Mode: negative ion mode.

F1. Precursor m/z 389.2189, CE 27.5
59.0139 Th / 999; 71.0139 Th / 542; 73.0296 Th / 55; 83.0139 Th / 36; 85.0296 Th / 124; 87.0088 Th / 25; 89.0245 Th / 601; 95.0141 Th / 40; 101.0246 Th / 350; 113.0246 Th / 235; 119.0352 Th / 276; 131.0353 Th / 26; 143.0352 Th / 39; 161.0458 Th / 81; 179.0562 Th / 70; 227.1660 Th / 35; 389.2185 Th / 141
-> Likely formula C19H34O8 ([M-H]-, ion C19H33O8-). Likely class: Prenol lipids.
Peak formulas, by exact mass: 59.0139 C2H3O2-; 71.0139 C3H3O2-; 73.0296 C3H5O2-; 85.0296 C4H5O2-; 89.0245 C3H5O3-; 95.0141 C5H3O2-; 101.0246 C4H5O3-; 113.0246 C5H5O3-; 119.0352 C4H7O4-; 161.0458 C6H9O5-; 179.0562 C6H11O6-; 389.2185 C19H33O8- precursor

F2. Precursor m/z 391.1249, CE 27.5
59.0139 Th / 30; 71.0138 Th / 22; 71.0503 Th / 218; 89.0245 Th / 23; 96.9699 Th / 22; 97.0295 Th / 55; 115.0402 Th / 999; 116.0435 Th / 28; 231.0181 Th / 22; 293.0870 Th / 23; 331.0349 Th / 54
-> Ion formula C16H23O11-; adduct and structure open.
Structure candidates for C16H24O11 [M-H]-, most likely first: 11% C=C(CCO)C(=O)OC1OC(COC(=O)C(=C)C(O)CO)C(O)C(O)C1O; 89% not listed
Peak formulas, by exact mass: 71.0503 C4H7O-; 97.0295 C5H5O2-; 115.0402 C5H7O3-

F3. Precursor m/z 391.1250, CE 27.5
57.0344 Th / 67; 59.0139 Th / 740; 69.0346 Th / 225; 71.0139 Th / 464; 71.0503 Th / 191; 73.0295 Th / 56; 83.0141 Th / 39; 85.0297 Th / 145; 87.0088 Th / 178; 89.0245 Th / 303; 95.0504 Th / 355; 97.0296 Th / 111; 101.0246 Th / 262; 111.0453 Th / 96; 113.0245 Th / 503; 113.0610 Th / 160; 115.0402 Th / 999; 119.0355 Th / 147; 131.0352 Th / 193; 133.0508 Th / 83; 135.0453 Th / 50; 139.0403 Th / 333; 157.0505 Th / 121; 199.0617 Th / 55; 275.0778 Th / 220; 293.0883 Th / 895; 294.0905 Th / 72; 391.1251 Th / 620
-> Ion formula C16H23O11-; adduct and structure open.
Peak formulas, by exact mass: 57.0344 C3H5O-; 59.0139 C2H3O2-; 69.0346 C4H5O-; 71.0139 C3H3O2-; 71.0503 C4H7O-; 73.0295 C3H5O2-; 85.0297 C4H5O2-; 87.0088 C3H3O3-; 89.0245 C3H5O3-; 95.0504 C6H7O-; 97.0296 C5H5O2-; 101.0246 C4H5O3-; 111.0453 C6H7O2-; 113.0245 C5H5O3-; 113.0610 C6H9O2-; 115.0402 C5H7O3-; 119.0355 C4H7O4-; 131.0352 C5H7O4-; 133.0508 C5H9O4-; 135.0453 C8H7O2-; 139.0403 C7H7O3-; 157.0505 C7H9O4-; 199.0617 C9H11O5-; 275.0778 C11H15O8-; 293.0883 C11H17O9- (loss of C5H6O2); 391.1251 C16H23O11- precursor

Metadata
Study organism: Clematis chinensis
Acquired on: Q Exactive
Project: Reference metabolome of Clematis chinensis, several tissues, redundant spectra removed
